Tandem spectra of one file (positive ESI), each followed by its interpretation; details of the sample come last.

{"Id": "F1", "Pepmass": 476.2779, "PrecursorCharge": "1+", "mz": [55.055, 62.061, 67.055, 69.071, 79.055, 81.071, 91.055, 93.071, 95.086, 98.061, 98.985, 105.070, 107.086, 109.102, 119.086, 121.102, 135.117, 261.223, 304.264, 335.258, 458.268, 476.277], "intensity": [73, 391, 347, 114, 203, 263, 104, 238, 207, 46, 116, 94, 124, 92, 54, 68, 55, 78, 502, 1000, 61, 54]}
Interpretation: lysophosphatidylethanolamine; LPE 18:3; C23H42NO7P; [M+H]+. Energy setting: 27.5.
Assigned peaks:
- m/z 55.055 C4H7+
- m/z 62.061 C2H8NO+
- m/z 67.055 C5H7+
- m/z 69.071 C5H9+
- m/z 79.055 C6H7+
- m/z 81.071 C6H9+
- m/z 91.055 C7H7+
- m/z 93.071 C7H9+
- m/z 95.086 C7H11+
- m/z 98.061 C5H8NO+
- m/z 98.985 H4O4P+
- m/z 105.070 C8H9+
- m/z 107.086 C8H11+
- m/z 109.102 C8H13+
- m/z 119.086 C9H11+
- m/z 121.102 C9H13+
- m/z 135.117 C10H15+
- m/z 304.264 C20H34NO+
- m/z 335.258 C21H35O3+
- m/z 458.268 C23H41NO6P+
- m/z 476.277 precursor

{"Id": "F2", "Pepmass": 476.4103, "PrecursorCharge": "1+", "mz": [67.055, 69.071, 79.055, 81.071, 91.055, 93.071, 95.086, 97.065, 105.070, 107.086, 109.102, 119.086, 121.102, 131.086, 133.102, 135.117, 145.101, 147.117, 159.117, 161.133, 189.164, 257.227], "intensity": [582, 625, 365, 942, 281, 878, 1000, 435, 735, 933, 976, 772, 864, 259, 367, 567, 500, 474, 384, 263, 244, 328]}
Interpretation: C30H54NO3+; most likely C30H50O3 as [M+NH4]+. No structure assigned. Class: Prenol lipids. (p = 0.92). Energy setting: 27.5.
Assigned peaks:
- m/z 67.055 C5H7+
- m/z 69.071 C5H9+
- m/z 79.055 C6H7+
- m/z 81.071 C6H9+
- m/z 91.055 C7H7+
- m/z 93.071 C7H9+
- m/z 95.086 C7H11+
- m/z 97.065 C6H9O+
- m/z 105.070 C8H9+
- m/z 107.086 C8H11+
- m/z 109.102 C8H13+
- m/z 119.086 C9H11+
- m/z 121.102 C9H13+
- m/z 131.086 C10H11+
- m/z 133.102 C10H13+
- m/z 135.117 C10H15+
- m/z 145.101 C11H13+
- m/z 147.117 C11H15+
- m/z 159.117 C12H15+
- m/z 161.133 C12H17+
- m/z 189.164 C14H21+
- m/z 257.227 C19H29+

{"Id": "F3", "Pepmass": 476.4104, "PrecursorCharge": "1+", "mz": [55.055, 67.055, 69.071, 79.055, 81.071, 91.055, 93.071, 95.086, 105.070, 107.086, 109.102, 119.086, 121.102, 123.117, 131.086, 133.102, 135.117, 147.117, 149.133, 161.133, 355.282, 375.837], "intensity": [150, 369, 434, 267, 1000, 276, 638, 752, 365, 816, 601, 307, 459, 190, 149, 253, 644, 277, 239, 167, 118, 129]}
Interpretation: C30H54NO3+; most likely C30H50O3 as [M+NH4]+. No structure assigned. Class: Prenol lipids. (p = 0.91). Energy setting: 27.5.
Assigned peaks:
- m/z 55.055 C4H7+
- m/z 67.055 C5H7+
- m/z 69.071 C5H9+
- m/z 79.055 C6H7+
- m/z 81.071 C6H9+
- m/z 91.055 C7H7+
- m/z 93.071 C7H9+
- m/z 95.086 C7H11+
- m/z 105.070 C8H9+
- m/z 107.086 C8H11+
- m/z 109.102 C8H13+
- m/z 119.086 C9H11+
- m/z 121.102 C9H13+
- m/z 123.117 C9H15+
- m/z 131.086 C10H11+
- m/z 133.102 C10H13+
- m/z 135.117 C10H15+
- m/z 147.117 C11H15+
- m/z 149.133 C11H17+
- m/z 161.133 C12H17+

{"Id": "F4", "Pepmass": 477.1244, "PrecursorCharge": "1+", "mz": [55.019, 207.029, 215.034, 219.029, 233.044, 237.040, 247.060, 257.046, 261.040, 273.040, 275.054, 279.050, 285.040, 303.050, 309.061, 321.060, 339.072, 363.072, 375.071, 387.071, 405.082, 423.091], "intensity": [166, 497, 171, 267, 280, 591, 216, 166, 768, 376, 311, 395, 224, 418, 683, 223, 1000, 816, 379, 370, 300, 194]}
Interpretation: C19H25O14+; most likely C19H24O14 as [M+H]+. No structure assigned. (p = 0.96). Energy setting: 27.5.
Assigned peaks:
- m/z 55.019 C3H3O+
- m/z 207.029 C10H7O5+
- m/z 215.034 C12H7O4+
- m/z 219.029 C11H7O5+
- m/z 233.044 C12H9O5+
- m/z 237.040 C11H9O6+
- m/z 247.060 C13H11O5+
- m/z 257.046 C14H9O5+
- m/z 261.040 C13H9O6+
- m/z 279.050 C13H11O7+
- m/z 309.061 C14H13O8+
- m/z 339.072 C15H15O9+
- m/z 363.072 C17H15O9+
- m/z 375.071 C18H15O9+
- m/z 387.071 C19H15O9+
- m/z 405.082 C19H17O10+

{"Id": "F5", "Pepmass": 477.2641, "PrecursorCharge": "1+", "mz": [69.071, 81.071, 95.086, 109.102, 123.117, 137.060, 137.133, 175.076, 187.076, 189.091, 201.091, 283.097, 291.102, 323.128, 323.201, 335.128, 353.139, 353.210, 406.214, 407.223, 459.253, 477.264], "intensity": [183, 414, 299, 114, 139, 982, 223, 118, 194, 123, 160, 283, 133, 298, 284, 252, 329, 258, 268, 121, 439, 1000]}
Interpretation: Composition C30H37O5+; not identified further. (p = 0.91). Energy setting: 27.5.
Assigned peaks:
- m/z 69.071 C5H9+
- m/z 81.071 C6H9+
- m/z 95.086 C7H11+
- m/z 109.102 C8H13+
- m/z 123.117 C9H15+
- m/z 137.060 C8H9O2+
- m/z 137.133 C10H17+
- m/z 175.076 C11H11O2+
- m/z 187.076 C12H11O2+
- m/z 189.091 C12H13O2+
- m/z 201.091 C13H13O2+
- m/z 283.097 C17H15O4+
- m/z 291.102 C19H15O3+
- m/z 323.128 C20H19O4+
- m/z 323.201 C22H27O2+
- m/z 335.128 C21H19O4+
- m/z 353.139 C21H21O5+
- m/z 406.214 C26H30O4+•
- m/z 407.223 C26H31O4+
- m/z 459.253 C30H35O4+
- m/z 477.264 precursor

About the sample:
Species named by the depositors: Zanthoxylum armatum
Mass spectrometer: Q Exactive
Dataset: Reference metabolome of Zanthoxylum armatum, several tissues, redundant spectra removed
